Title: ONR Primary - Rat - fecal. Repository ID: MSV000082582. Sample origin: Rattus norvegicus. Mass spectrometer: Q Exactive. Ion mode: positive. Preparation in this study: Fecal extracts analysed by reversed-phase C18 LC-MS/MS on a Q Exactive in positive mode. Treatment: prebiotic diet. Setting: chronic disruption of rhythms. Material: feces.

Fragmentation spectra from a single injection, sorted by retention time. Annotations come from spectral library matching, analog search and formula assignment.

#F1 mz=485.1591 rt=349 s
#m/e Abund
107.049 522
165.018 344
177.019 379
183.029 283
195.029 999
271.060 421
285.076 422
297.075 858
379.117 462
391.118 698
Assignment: Main product ions: 297.075 C17H13O5+, 195.029 C9H7O5+. Likely formula C29H24O7 ([M+H]+, ion C29H25O7+). Likely class: Diarylheptanoids. Confidence 1.00.

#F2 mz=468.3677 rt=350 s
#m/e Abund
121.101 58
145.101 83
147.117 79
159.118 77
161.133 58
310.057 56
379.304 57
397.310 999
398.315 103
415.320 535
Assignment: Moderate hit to trihydroxycholestanoic acid, CC(CCCC(C)C1CCC2C3C(O)CC4CC(O)CCC4(C)C3CC(O)C12C)C(=O)O; C27H46O5 as [M+NH4]+. The formula is firmer than the structure.

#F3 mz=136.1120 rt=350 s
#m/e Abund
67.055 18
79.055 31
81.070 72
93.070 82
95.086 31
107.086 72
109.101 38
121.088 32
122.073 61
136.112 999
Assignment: Peaks explained: 109.101 C8H13+, 107.086 C8H11+, 95.086 C7H11+, 93.070 C7H9+, 81.070 C6H9+, 79.055 C6H7+. The ion is C9H14N+. Confidence 1.00.

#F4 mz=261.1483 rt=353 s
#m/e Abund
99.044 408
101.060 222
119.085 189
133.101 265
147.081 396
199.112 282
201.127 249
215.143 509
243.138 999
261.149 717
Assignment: Assigned ions: 243.138 C16H19O2+, 215.143 C15H19O+, 99.044 C5H7O2+. Likely formula C16H20O3 ([M+H]+, ion C16H21O3+). Confidence 0.81.
Ranked candidates: CC(O)C=CC1C=CC(=O)C1=CCCCCCC(=O)O as [M+H-H2O]+, p=0.05; CC=CCC1C=CC(=O)C1=CCC1CCCC(=O)O1 as [M+H]+, p=0.05; none of these, p=0.90

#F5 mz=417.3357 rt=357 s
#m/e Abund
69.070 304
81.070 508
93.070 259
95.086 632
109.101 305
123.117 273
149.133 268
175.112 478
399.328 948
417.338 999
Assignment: Peaks explained: 399.328 C27H43O2+, 175.112 C12H15O+, 95.086 C7H11+, 81.070 C6H9+. Likely formula C27H44O3 ([M+H]+, ion C27H45O3+). Confidence 0.77.
Ranked candidates for C27H44O3 [M+H]+: 3beta,26-dihydroxycholest-5-en-7-one, CC(CO)CCCC(C)C1CCC2C3C(=O)C=C4CC(O)CCC4(C)C3CCC12C, p=0.14; 7-keto-25-hydroxycholesterol, CC(CCCC(C)(C)O)C1CCC2C3C(=O)C=C4CC(O)CCC4(C)C3CCC12C, p=0.04; CC(CCC(C)(C)O)C1CCC2C3C(=O)C=C4CC(C)(O)CCC4(C)C3CCC12C, p=0.03; none of these, p=0.79

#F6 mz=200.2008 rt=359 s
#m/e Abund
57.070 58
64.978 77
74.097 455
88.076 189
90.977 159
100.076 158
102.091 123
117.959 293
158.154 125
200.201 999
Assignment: Fragment formulas: 88.076 C4H10NO+, 74.097 C4H12N+. Likely formula C12H25NO ([M+H]+, ion C12H26NO+). Confidence 0.95.
Ranked candidates for C12H25NO [M+H]+: N,N-diethyloctanamide, CCCCCCCC(=O)N(CC)CC, p=0.34; N-methyl-N-propyloctanamide, CCCCCCCC(=O)N(C)CCC, p=0.08; Dodecanamide, CCCCCCCCCCCC(N)=O, p=0.03; none of these, p=0.55

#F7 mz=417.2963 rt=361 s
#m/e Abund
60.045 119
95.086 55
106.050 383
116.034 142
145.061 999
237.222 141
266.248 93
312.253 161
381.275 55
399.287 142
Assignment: Peaks explained: 145.061 C5H9N2O3+, 106.050 C3H8NO3+. Likely formula C21H40N2O6 ([M+H]+, ion C21H41N2O6+). Confidence 0.98.
Ranked candidates for C21H40N2O6 [M+H]+: CCCCCCCCCCCCCC(O)CC(=O)NCC(=O)NC(CO)C(=O)O (in silico), p=0.15; CC(C)CCCCCCCCCCC(O)CC(=O)NCC(=O)NC(CO)C(=O)O (in silico), p=0.06; none of these, p=0.79

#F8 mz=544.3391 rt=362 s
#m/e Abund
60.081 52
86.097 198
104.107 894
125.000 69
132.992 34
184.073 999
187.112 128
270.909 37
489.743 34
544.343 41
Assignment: Peaks explained: 187.112 C13H15O+, 184.073 C5H15NO4P+, 104.107 C5H14NO+, 86.097 C5H12N+. [M+H]+ of LPC 20:4, C28H50NO7P (rule-based lipid annotation).

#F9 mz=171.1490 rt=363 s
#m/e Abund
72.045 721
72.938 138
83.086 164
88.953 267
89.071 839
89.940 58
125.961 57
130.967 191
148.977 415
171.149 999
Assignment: Main product ions: 89.071 C3H9N2O+, 83.086 C6H11+, 72.045 C3H6NO+. The ion is C9H19N2O+. Confidence 0.96.
Ranked candidates for C9H18N2O [M+H]+: 3-Cyclohexyl-1,1-dimethylurea, CN(C)C(=O)NC1CCCCC1, p=0.37; none of these, p=0.63

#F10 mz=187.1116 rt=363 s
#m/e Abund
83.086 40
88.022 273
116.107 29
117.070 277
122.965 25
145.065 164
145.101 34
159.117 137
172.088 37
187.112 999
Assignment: Main product ions: 159.117 C12H15+, 145.065 C10H9O+, 117.070 C9H9+, 83.086 C6H11+. The ion is C13H15O+. Confidence 0.99.

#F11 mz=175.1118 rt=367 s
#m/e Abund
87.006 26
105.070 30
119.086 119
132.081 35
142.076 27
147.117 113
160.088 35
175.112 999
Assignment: Assigned ions: 147.117 C11H15+, 119.086 C9H11+, 105.070 C8H9+. The ion is C12H15O+. Confidence 0.98.

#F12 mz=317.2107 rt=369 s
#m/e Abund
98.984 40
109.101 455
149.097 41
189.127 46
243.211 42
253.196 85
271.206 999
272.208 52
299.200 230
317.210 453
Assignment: The ion is C20H29O3+. Confidence 1.00.
